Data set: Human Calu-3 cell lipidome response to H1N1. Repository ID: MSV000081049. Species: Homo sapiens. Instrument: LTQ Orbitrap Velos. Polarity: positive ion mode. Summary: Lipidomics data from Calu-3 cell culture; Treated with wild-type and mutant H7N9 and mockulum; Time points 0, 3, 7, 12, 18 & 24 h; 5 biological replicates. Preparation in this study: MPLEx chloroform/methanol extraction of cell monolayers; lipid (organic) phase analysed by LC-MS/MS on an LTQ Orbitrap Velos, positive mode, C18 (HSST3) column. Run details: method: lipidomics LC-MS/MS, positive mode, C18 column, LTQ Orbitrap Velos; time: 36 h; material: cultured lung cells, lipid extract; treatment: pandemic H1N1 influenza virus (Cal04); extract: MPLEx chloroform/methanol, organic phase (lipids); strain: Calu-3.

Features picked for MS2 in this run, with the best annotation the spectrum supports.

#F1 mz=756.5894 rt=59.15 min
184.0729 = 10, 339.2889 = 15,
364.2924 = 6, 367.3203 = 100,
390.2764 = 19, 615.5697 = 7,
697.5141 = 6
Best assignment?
The ion is C43H83NO7P+. Class: Glycerophospholipids.
Peak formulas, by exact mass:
  184.0729 C5H15NO4P+
  339.2889 C21H39O3+
  367.3203 C23H43O3+
  390.2764 C20H41NO4P+
  615.5697 C41H75O3+
  697.5141 C40H74O7P+ (loss of C3H9N)

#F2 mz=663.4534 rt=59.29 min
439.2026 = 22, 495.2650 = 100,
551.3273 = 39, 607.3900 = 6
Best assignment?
[M+H]+, C42H63O4P, CC(C)(C)c1ccc(OP(=O)(Oc2ccc(C(C)(C)C)cc2C(C)(C)C)Oc2ccc(C(C)(C)C)cc2C(C)(C)C)c(C(C)(C)C)c1, Tris(2,4-di-tert-butylphenyl)phosphate [level 2].
Peak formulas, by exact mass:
  439.2026 C26H32O4P+
  495.2650 C30H40O4P+
  551.3273 C34H48O4P+
  607.3900 C38H56O4P+ (loss of C4H8)

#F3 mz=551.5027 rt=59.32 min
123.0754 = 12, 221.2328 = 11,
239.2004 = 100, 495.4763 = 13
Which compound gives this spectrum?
The ion is C35H67O4+.
Peak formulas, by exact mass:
  239.2004 C15H27O2+
  495.4763 C32H63O3+ (loss of C3H4O)

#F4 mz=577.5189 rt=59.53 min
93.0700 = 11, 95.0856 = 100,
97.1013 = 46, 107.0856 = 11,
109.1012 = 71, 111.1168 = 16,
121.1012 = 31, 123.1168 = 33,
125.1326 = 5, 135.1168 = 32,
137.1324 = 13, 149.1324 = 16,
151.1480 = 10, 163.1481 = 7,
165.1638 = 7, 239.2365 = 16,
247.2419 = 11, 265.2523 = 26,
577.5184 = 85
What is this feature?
The ion is C37H69O4+.
Peak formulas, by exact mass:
  93.0700 C7H9+
  95.0856 C7H11+
  97.1013 C7H13+
  107.0856 C8H11+
  109.1012 C8H13+
  111.1168 C8H15+
  121.1012 C9H13+
  123.1168 C9H15+
  125.1326 C9H17+
  135.1168 C10H15+
  137.1324 C10H17+
  149.1324 C11H17+
  151.1480 C11H19+
  163.1481 C12H19+
  165.1638 C12H21+
  239.2365 C16H31O+
  247.2419 C18H31+
  265.2523 C18H33O+
  577.5184 C37H69O4+ precursor

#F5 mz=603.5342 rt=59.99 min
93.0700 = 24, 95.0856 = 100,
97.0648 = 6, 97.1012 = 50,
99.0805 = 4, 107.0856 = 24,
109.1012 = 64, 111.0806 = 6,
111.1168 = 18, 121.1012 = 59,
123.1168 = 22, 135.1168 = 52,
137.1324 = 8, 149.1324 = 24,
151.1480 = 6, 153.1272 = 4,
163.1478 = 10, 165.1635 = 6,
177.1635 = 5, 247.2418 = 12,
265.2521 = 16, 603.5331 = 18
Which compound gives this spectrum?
Likely formula C39H72O5 ([M+H-H2O]+, ion C39H71O4+).
Peak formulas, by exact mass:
  93.0700 C7H9+
  95.0856 C7H11+
  97.0648 C6H9O+
  97.1012 C7H13+
  99.0805 C6H11O+
  107.0856 C8H11+
  109.1012 C8H13+
  111.0806 C7H11O+
  111.1168 C8H15+
  121.1012 C9H13+
  123.1168 C9H15+
  135.1168 C10H15+
  137.1324 C10H17+
  149.1324 C11H17+
  151.1480 C11H19+
  153.1272 C10H17O+
  163.1478 C12H19+
  165.1635 C12H21+
  177.1635 C13H21+
  247.2418 C18H31+
  265.2521 C18H33O+
  603.5331 C39H71O4+ precursor

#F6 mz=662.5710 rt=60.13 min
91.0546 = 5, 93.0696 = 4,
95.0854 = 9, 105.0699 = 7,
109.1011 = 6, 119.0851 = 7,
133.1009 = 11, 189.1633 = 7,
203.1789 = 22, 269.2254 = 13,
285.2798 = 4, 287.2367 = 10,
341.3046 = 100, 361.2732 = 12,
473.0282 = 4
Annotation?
Level 3: C41H72O5 | [M+NH4]+ | DG 18:0_20:4 or isomer. Chain lengths come from the fragments; sn-positions and double-bond positions are open.
Peak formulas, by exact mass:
  93.0696 C7H9+
  95.0854 C7H11+
  105.0699 C8H9+
  109.1011 C8H13+
  119.0851 C9H11+
  133.1009 C10H13+
  189.1633 C14H21+
  203.1789 C15H23+
  269.2254 C20H29+
  285.2798 C18H37O2+
  287.2367 C20H31O+
  341.3046 C21H41O3+
  361.2732 C23H37O3+

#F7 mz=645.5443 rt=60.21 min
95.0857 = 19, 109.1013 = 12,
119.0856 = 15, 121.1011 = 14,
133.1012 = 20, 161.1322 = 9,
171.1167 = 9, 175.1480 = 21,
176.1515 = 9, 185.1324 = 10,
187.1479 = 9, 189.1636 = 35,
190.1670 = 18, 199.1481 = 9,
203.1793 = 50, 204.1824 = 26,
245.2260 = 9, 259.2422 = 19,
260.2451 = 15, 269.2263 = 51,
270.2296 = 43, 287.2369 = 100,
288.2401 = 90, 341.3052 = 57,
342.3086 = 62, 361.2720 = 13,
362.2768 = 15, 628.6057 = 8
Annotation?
Likely formula C41H72O5 ([M+H]+, ion C41H73O5+).
Peak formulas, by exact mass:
  95.0857 C7H11+
  109.1013 C8H13+
  119.0856 C9H11+
  121.1011 C9H13+
  133.1012 C10H13+
  161.1322 C12H17+
  171.1167 C13H15+
  175.1480 C13H19+
  185.1324 C14H17+
  187.1479 C14H19+
  189.1636 C14H21+
  199.1481 C15H19+
  203.1793 C15H23+
  245.2260 C18H29+
  259.2422 C19H31+
  269.2263 C20H29+
  287.2369 C20H31O+
  341.3052 C21H41O3+
  361.2720 C23H37O3+

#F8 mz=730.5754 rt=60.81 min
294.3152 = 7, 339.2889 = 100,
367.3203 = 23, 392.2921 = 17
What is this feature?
The ion is C41H81NO7P+.
Peak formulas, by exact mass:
  294.3152 C20H40N+
  339.2889 C21H39O3+
  367.3203 C23H43O3+
  392.2921 C20H43NO4P+

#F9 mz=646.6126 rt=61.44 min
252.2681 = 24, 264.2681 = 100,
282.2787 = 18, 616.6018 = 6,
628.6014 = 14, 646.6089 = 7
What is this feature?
Fragments are those of a ceramide. Mass fits Cer 18:1;O2/24:2, C42H79NO3, as [M+H]+.
Peak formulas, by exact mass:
  252.2681 C17H34N+
  264.2681 C18H34N+
  282.2787 C18H36NO+
  616.6018 C41H78NO2+ (loss of CH2O)
  628.6014 C42H78NO2+ (loss of H2O)
  646.6089 C42H80NO3+ precursor

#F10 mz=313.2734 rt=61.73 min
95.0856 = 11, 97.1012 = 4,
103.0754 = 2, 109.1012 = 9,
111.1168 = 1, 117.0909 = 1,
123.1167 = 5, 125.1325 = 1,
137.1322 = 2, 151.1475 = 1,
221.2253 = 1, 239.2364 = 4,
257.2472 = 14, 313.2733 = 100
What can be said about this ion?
The ion is C19H37O3+.
Peak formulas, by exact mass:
  95.0856 C7H11+
  97.1012 C7H13+
  103.0754 C5H11O2+
  109.1012 C8H13+
  111.1168 C8H15+
  117.0909 C6H13O2+
  123.1167 C9H15+
  125.1325 C9H17+
  137.1322 C10H17+
  151.1475 C11H19+
  221.2253 C16H29+ (loss of C3H8O3)
  239.2364 C16H31O+ (loss of C3H6O2)
  257.2472 C16H33O2+ (loss of C3H4O)
  313.2733 C19H37O3+ precursor

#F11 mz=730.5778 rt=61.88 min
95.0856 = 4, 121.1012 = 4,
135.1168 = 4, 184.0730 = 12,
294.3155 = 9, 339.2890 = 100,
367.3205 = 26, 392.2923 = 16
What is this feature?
The ion is C41H81NO7P+. Class: Glycerophospholipids.
Peak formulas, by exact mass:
  95.0856 C7H11+
  121.1012 C9H13+
  135.1168 C10H15+
  184.0730 C5H15NO4P+
  294.3155 C20H40N+
  339.2890 C21H39O3+
  367.3205 C23H43O3+
  392.2923 C20H43NO4P+

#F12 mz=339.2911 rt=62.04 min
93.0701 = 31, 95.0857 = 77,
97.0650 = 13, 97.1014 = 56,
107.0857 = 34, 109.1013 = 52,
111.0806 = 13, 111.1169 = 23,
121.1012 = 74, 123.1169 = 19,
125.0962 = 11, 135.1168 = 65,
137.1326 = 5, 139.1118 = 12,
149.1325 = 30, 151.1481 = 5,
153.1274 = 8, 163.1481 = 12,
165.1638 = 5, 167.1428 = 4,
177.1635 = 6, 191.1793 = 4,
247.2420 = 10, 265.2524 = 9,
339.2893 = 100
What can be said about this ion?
The ion is C21H39O3+.
Peak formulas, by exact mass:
  93.0701 C7H9+
  95.0857 C7H11+
  97.0650 C6H9O+
  97.1014 C7H13+
  107.0857 C8H11+
  109.1013 C8H13+
  111.0806 C7H11O+
  111.1169 C8H15+
  121.1012 C9H13+
  123.1169 C9H15+
  125.0962 C8H13O+
  135.1168 C10H15+
  137.1326 C10H17+
  139.1118 C9H15O+
  149.1325 C11H17+
  151.1481 C11H19+
  153.1274 C10H17O+
  163.1481 C12H19+
  165.1638 C12H21+
  167.1428 C11H19O+
  177.1635 C13H21+
  191.1793 C14H23+
  247.2420 C18H31+ (loss of C3H8O3)
  265.2524 C18H33O+ (loss of C3H6O2)
  339.2893 C21H39O3+ precursor

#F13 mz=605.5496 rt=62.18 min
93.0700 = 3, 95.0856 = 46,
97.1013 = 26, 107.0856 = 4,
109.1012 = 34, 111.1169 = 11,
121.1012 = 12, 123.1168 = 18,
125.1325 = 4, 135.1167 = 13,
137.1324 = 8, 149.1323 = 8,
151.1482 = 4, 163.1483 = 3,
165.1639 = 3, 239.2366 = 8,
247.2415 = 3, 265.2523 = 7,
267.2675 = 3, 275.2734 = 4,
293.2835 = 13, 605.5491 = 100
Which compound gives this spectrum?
Likely formula C39H74O5 ([M+H-H2O]+, ion C39H73O4+).
Peak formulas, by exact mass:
  93.0700 C7H9+
  95.0856 C7H11+
  97.1013 C7H13+
  107.0856 C8H11+
  109.1012 C8H13+
  111.1169 C8H15+
  121.1012 C9H13+
  123.1168 C9H15+
  125.1325 C9H17+
  135.1167 C10H15+
  137.1324 C10H17+
  149.1323 C11H17+
  151.1482 C11H19+
  163.1483 C12H19+
  165.1639 C12H21+
  239.2366 C16H31O+
  247.2415 C18H31+
  265.2523 C18H33O+
  267.2675 C18H35O+
  275.2734 C20H35+
  293.2835 C20H37O+
  605.5491 C39H73O4+ precursor

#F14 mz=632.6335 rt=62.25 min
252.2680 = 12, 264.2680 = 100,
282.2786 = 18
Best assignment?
Level 3: Cer 18:1;O2/24:0 | C42H83NO3 | [M+H-H2O]+.
Peak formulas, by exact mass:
  252.2680 C17H34N+
  264.2680 C18H34N+
  282.2786 C18H36NO+

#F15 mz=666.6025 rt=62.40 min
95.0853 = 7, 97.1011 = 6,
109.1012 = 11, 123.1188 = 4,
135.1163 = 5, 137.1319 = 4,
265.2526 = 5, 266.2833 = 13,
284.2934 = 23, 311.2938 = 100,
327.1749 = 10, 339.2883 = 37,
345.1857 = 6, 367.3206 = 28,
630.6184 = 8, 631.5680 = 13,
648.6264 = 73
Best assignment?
The ion is C41H80NO5+. Class: Glycerolipids.
Peak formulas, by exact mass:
  95.0853 C7H11+
  97.1011 C7H13+
  109.1012 C8H13+
  135.1163 C10H15+
  137.1319 C10H17+
  265.2526 C18H33O+
  266.2833 C18H36N+
  284.2934 C18H38NO+
  311.2938 C20H39O2+
  339.2883 C21H39O3+
  367.3206 C23H43O3+
  631.5680 C41H75O4+ (loss of H2O + NH3)

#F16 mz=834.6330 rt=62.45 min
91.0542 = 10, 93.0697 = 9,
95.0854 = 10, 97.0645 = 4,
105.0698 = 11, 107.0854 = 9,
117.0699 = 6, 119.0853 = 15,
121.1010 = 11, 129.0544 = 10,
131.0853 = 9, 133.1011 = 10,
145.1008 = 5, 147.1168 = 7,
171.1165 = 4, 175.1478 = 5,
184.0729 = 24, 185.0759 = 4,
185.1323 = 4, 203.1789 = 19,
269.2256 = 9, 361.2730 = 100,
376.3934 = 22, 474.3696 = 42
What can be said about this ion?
The ion is C49H89NO7P+. Class: Glycerophospholipids.
Peak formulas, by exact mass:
  91.0542 C7H7+
  93.0697 C7H9+
  95.0854 C7H11+
  97.0645 C6H9O+
  105.0698 C8H9+
  107.0854 C8H11+
  117.0699 C9H9+
  119.0853 C9H11+
  121.1010 C9H13+
  129.0544 C6H9O3+
  131.0853 C10H11+
  133.1011 C10H13+
  145.1008 C11H13+
  147.1168 C11H15+
  171.1165 C13H15+
  175.1478 C13H19+
  184.0729 C5H15NO4P+
  185.1323 C14H17+
  203.1789 C15H23+
  269.2256 C20H29+
  361.2730 C23H37O3+
  376.3934 C26H50N+
  474.3696 C26H53NO4P+

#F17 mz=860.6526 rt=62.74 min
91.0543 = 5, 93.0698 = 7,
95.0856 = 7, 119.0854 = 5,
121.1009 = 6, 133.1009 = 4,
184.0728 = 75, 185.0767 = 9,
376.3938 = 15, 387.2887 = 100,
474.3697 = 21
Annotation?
The ion is C51H91NO7P+.
Peak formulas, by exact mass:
  91.0543 C7H7+
  93.0698 C7H9+
  95.0856 C7H11+
  119.0854 C9H11+
  121.1009 C9H13+
  133.1009 C10H13+
  184.0728 C5H15NO4P+
  376.3938 C26H50N+
  387.2887 C25H39O3+
  474.3697 C26H53NO4P+

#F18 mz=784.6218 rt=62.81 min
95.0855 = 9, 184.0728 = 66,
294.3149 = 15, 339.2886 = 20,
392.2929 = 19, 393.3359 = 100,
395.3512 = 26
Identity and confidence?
The ion is C45H87NO7P+. Class: Glycerophospholipids.
Peak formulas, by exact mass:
  95.0855 C7H11+
  184.0728 C5H15NO4P+
  294.3149 C20H40N+
  339.2886 C21H39O3+
  393.3359 C25H45O3+
  395.3512 C25H47O3+

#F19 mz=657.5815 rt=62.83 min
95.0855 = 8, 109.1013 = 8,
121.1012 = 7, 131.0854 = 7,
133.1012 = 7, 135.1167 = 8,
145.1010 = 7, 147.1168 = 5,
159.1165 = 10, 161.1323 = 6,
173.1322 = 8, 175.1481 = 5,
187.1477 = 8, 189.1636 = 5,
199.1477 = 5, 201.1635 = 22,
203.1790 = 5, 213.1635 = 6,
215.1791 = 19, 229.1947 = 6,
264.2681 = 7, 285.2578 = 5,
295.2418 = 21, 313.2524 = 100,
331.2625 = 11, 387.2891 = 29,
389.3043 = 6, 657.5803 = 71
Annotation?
The ion is C43H77O4+. Class: Glycerolipids.
Peak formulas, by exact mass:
  95.0855 C7H11+
  109.1013 C8H13+
  121.1012 C9H13+
  131.0854 C10H11+
  133.1012 C10H13+
  135.1167 C10H15+
  145.1010 C11H13+
  147.1168 C11H15+
  159.1165 C12H15+
  161.1323 C12H17+
  173.1322 C13H17+
  175.1481 C13H19+
  187.1477 C14H19+
  189.1636 C14H21+
  199.1477 C15H19+
  201.1635 C15H21+
  203.1790 C15H23+
  213.1635 C16H21+
  215.1791 C16H23+
  229.1947 C17H25+
  285.2578 C21H33+
  295.2418 C22H31+
  313.2524 C22H33O+
  331.2625 C22H35O2+
  387.2891 C25H39O3+
  389.3043 C25H41O3+
  657.5803 C43H77O4+ precursor

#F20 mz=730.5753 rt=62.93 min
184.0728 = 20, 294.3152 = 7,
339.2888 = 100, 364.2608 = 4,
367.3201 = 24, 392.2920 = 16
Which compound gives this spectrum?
The ion is C41H81NO7P+.
Peak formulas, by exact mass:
  184.0728 C5H15NO4P+
  294.3152 C20H40N+
  339.2888 C21H39O3+
  364.2608 C18H39NO4P+
  367.3201 C23H43O3+
  392.2920 C20H43NO4P+

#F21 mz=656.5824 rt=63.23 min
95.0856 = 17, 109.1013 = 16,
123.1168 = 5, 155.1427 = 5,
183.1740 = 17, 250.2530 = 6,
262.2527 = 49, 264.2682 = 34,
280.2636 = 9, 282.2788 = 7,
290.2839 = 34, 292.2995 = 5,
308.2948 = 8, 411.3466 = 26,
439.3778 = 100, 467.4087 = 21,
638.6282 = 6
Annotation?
The ion is C39H78NO6+.
Peak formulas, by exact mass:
  95.0856 C7H11+
  109.1013 C8H13+
  123.1168 C9H15+
  155.1427 C10H19O+
  183.1740 C12H23O+
  250.2530 C17H32N+
  262.2527 C18H32N+
  264.2682 C18H34N+
  280.2636 C18H34NO+
  282.2788 C18H36NO+
  290.2839 C20H36N+
  292.2995 C20H38N+
  308.2948 C20H38NO+
  411.3466 C25H47O4+
  439.3778 C27H51O4+
  467.4087 C29H55O4+

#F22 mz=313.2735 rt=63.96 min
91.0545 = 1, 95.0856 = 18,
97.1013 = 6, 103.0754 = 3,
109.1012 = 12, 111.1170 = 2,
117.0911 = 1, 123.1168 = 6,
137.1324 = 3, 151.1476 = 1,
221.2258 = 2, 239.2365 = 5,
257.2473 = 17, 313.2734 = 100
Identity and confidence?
The ion is C19H37O3+. Class: Glycerolipids.
Peak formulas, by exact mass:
  91.0545 C7H7+
  95.0856 C7H11+
  97.1013 C7H13+
  103.0754 C5H11O2+
  109.1012 C8H13+
  111.1170 C8H15+
  117.0911 C6H13O2+
  123.1168 C9H15+
  137.1324 C10H17+
  151.1476 C11H19+
  221.2258 C16H29+ (loss of C3H8O3)
  239.2365 C16H31O+ (loss of C3H6O2)
  257.2473 C16H33O2+ (loss of C3H4O)
  313.2734 C19H37O3+ precursor
